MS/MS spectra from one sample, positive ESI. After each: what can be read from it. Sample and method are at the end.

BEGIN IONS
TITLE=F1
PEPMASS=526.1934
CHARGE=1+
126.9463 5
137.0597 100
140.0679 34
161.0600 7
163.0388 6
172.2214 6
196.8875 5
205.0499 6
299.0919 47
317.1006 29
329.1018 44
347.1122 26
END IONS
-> Peaks explained: 329.1018 C18H17O6+, 317.1006 C17H17O6+, 299.0919 C17H15O5+, 137.0597 C8H9O2+. Likely formula C24H28O12 ([M+NH4]+, ion C24H32NO12+). (p = 0.98). Retention time: 1.3 min.

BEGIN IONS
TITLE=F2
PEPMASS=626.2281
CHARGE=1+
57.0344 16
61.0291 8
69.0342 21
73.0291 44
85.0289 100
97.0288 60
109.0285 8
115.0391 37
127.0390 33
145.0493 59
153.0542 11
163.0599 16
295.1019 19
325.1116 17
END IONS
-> Main product ions: 145.0493 C6H9O4+, 97.0288 C5H5O2+, 85.0289 C4H5O2+. Likely formula C25H36O17 ([M+NH4]+, ion C25H40NO17+). (p = 0.99). Retention time: 1.0 min.

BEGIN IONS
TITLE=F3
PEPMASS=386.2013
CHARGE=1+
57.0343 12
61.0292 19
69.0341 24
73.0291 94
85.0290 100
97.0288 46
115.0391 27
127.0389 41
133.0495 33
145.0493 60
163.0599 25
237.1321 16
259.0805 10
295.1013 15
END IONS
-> Peaks explained: 145.0493 C6H9O4+, 97.0288 C5H5O2+, 85.0290 C4H5O2+, 73.0291 C3H5O2+. Likely formula C15H28O10 ([M+NH4]+, ion C15H32NO10+). (p = 0.95). Retention time: 0.9 min.
Structure candidates for C15H28O10 [M+NH4]+, most likely first: 7% CCCCOC1OC(COC2OCC(O)C(O)C2O)C(O)C(O)C1O (in silico); 5% CCC(C)OC1OC(COC2OCC(O)C(O)C2O)C(O)C(O)C1O (in silico); 4% CC(C)COC1OC(COC2OCC(O)C(O)C2O)C(O)C(O)C1O (in silico); 84% other

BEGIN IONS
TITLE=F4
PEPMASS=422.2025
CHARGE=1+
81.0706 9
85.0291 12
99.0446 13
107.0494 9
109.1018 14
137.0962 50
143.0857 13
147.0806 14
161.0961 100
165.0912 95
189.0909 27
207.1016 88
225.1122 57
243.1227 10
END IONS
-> Fragment formulas: 225.1122 C12H17O4+, 207.1016 C12H15O3+, 165.0912 C10H13O2+, 161.0961 C11H13O+. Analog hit: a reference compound | CC1=C(COC2OC(CO)C(O)C(O)C2O)C(C(CO)C(=O)O)CC1 | [M+NH4]+ | delta +42.0106 | +C2H2O. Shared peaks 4, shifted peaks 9. So [M+NH4]+ of C18H28O10. The link is tentative. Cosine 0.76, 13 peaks. Retention time: 1.4 min.

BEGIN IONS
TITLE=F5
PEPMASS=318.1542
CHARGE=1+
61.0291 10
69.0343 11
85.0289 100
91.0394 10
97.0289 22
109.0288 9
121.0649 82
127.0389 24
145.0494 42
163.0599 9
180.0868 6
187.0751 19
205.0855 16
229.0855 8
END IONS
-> Assigned ions: 145.0494 C6H9O4+, 127.0389 C6H7O3+, 121.0649 C8H9O+, 85.0289 C4H5O2+. [M+NH4]+ of Salidroside (C14H20O7); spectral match. OCC1OC(OCCc2ccc(O)cc2)C(O)C(O)C1O The spectrum does not separate it from 2-[4-(2-hydroxyethyl)phenoxy]-6-(hydroxymethyl)oxane-3,4,5-triol (OCCc1ccc(OC2OC(CO)C(O)C(O)C2O)cc1). Retention time: 0.8 min.

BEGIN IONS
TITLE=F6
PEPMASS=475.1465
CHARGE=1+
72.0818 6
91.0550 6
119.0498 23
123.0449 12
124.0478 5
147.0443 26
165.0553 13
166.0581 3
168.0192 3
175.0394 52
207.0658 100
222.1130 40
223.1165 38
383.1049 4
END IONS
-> Fragment formulas: 207.0658 C11H11O4+, 175.0394 C10H7O3+. Likely formula C20H26O13 ([M+H]+, ion C20H27O13+). (p = 0.99). Retention time: 1.2 min.
Structure candidates for C20H26O13 [M+H]+, most likely first: 13% COc1cc(C=CC(=O)OCC(O)CO)cc(OC)c1OC1OC(C(=O)O)C(O)C(O)C1O (in silico); 87% other

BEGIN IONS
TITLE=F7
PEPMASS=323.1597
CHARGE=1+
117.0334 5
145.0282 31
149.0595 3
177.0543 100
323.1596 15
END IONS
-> Fragments: 177.0543 C10H9O3+, 145.0282 C9H5O2+. Likely formula C16H22N2O5 ([M+H]+, ion C16H23N2O5+). (p = 1.00). Retention time: 0.9 min.
Structure candidates for C16H22N2O5 [M+H]+, most likely first: 12% Feruloyl lysine, COc1cc(C=CC(=O)NCCCCC(N)C(=O)O)ccc1O (in silico); 3% COc1cc(C=CC(=O)NC(CCCCN)C(=O)O)ccc1O (in silico); 85% other

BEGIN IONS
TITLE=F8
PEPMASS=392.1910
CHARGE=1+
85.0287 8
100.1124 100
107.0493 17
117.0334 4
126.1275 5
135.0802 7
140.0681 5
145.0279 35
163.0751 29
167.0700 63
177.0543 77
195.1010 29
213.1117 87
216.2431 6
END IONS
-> Fragments: 213.1117 C11H17O4+, 195.1010 C11H15O3+, 177.0543 C10H9O3+, 167.0700 C9H11O3+, 163.0751 C10H11O2+, 145.0279 C9H5O2+. Ion formula C17H30NO9+; adduct and structure open. (p = 0.99). Retention time: 1.1 min.

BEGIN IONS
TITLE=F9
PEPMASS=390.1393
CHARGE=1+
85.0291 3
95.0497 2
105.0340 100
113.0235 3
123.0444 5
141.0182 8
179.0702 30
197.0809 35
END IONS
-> Fragment formulas: 197.0809 C10H13O4+, 179.0702 C10H11O3+, 141.0182 C6H5O4+, 123.0444 C7H7O2+, 105.0340 C7H5O+. Likely formula C16H20O10 ([M+NH4]+, ion C16H24NO10+). (p = 0.99). Retention time: 1.3 min.
Structure candidates for C16H20O10 [M+NH4]+, most likely first: 30% O=C(OCC(O)COC1OC(C(=O)O)C(O)C(O)C1O)c1ccccc1; 9% O=C(OCC(CO)OC1OC(C(=O)O)C(O)C(O)C1O)c1ccccc1 (in silico); 61% other

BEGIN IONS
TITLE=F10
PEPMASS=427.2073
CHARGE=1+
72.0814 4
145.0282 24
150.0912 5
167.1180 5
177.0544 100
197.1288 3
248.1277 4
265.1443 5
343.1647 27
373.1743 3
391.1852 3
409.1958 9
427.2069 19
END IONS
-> Assigned ions: 343.1647 C19H23N2O4+, 177.0544 C10H9O3+. Likely formula C20H30N2O8 ([M+H]+, ion C20H31N2O8+). (p = 0.97). Retention time: 0.9 min.
Structure candidates for C20H30N2O8 [M+H]+, most likely first: 22% COc1cc(C=CC(=O)NCCCCNCC(=O)C(O)C(O)C(O)CO)ccc1O (in silico); 78% other

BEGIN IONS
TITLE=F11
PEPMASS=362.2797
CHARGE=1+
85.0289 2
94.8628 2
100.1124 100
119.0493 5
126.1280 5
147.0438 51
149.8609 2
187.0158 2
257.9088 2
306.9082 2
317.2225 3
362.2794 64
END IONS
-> Main product ions: 147.0438 C9H7O2+, 100.1124 C6H14N+. Likely formula C21H35N3O2 ([M+H]+, ion C21H36N3O2+). (p = 0.94). Retention time: 0.8 min.
Structure candidates for C21H35N3O2 [M+H]+, most likely first: 23% CN(C)CCCCN(CCCCN(C)C)C(=O)C=Cc1ccc(O)cc1 (in silico); 77% other

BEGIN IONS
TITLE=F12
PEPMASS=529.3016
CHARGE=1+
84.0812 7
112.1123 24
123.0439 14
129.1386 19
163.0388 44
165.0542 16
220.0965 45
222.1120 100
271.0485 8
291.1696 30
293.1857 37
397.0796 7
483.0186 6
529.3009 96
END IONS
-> Assigned ions: 222.1120 C12H16NO3+, 220.0965 C12H14NO3+, 163.0388 C9H7O3+. Likely formula C28H40N4O6 ([M+H]+, ion C28H41N4O6+). (p = 0.99). Retention time: 0.9 min.

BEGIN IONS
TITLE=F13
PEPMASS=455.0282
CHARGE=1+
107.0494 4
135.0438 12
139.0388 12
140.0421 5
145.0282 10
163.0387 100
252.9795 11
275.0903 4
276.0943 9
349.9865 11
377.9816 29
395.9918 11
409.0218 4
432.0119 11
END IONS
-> Unknown. Retention time: 1.0 min.

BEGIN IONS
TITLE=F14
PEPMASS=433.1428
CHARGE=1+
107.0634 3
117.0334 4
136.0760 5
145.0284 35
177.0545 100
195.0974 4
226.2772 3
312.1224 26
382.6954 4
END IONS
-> Peaks explained: 312.1224 C18H18NO4+, 177.0545 C10H9O3+, 145.0284 C9H5O2+, 136.0760 C8H10NO+. Likely formula C21H24N2O6S ([M+H]+, ion C21H25N2O6S+). (p = 0.97). Retention time: 1.3 min.
Structure candidates for C21H24N2O6S [M+H]+, most likely first: 12% COc1cc(C=CC(=O)NCC(SCC(N)C(=O)O)c2ccc(O)cc2)ccc1O (in silico); 88% other

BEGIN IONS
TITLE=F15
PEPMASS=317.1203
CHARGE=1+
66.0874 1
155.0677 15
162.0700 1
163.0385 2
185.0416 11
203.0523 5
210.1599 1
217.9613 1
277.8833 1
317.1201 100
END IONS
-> Peaks explained: 185.0416 C6H10NaO5+, 155.0677 C6H12NaO3+. Likely formula C12H22O8 ([M+Na]+, ion C12H22NaO8+). (p = 0.97). Retention time: 0.9 min.

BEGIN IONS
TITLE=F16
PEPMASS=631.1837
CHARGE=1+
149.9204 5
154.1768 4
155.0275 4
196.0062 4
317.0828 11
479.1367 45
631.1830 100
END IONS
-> Ion formula C25H36NaO17+; adduct and structure open. (p = 0.91). Retention time: 1.0 min.

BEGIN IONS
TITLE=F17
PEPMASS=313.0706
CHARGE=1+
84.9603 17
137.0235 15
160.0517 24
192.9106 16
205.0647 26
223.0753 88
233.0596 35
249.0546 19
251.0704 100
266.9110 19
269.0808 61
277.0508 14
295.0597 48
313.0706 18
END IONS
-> Fragments: 251.0704 C16H11O3+, 223.0753 C15H11O2+. Level 3: C17H12O6 | [M+H]+ | 4-(3,4-dihydroxyphenyl)-6,7-dihydroxynaphthalene-2-carboxylic acid or isomer | O=C(O)c1cc(-c2ccc(O)c(O)c2)c2cc(O)c(O)cc2c1. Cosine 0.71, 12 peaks. Retention time: 1.3 min.

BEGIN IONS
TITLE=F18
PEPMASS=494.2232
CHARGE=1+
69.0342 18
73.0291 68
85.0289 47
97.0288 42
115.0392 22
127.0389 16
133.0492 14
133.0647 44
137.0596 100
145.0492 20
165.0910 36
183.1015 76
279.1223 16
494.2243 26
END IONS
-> Peaks explained: 183.1015 C10H15O3+, 137.0596 C8H9O2+, 133.0647 C9H9O+, 97.0288 C5H5O2+, 85.0289 C4H5O2+, 73.0291 C3H5O2+. Likely formula C21H32O12 ([M+NH4]+, ion C21H36NO12+). (p = 0.99). Retention time: 1.1 min.
Structure candidates for C21H32O12 [M+NH4]+, most likely first: 17% COc1cc(CCCO)ccc1OC1OC(COC2OCC(O)C(O)C2O)C(O)C(O)C1O (in silico); 83% other

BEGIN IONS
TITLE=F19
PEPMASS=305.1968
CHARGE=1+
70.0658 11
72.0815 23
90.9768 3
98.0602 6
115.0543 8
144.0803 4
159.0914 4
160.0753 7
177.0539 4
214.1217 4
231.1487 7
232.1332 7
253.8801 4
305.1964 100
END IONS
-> Peaks explained: 72.0815 C4H10N+, 70.0658 C4H8N+. Best ion formula, uncertain: C16H25N4O2+. (p = 0.69). Retention time: 1.2 min.

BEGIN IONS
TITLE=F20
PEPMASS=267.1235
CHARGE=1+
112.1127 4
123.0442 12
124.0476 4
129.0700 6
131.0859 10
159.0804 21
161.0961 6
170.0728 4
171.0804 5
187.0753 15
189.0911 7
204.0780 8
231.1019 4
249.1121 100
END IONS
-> Fragment formulas: 249.1121 C14H17O4+, 159.0804 C11H11O+. Likely formula C14H18O5 ([M+H]+, ion C14H19O5+). (p = 0.95). Retention time: 1.6 min.

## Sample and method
MS platform: Orbitrap
Sample metadata: run type: pooled QC
Repository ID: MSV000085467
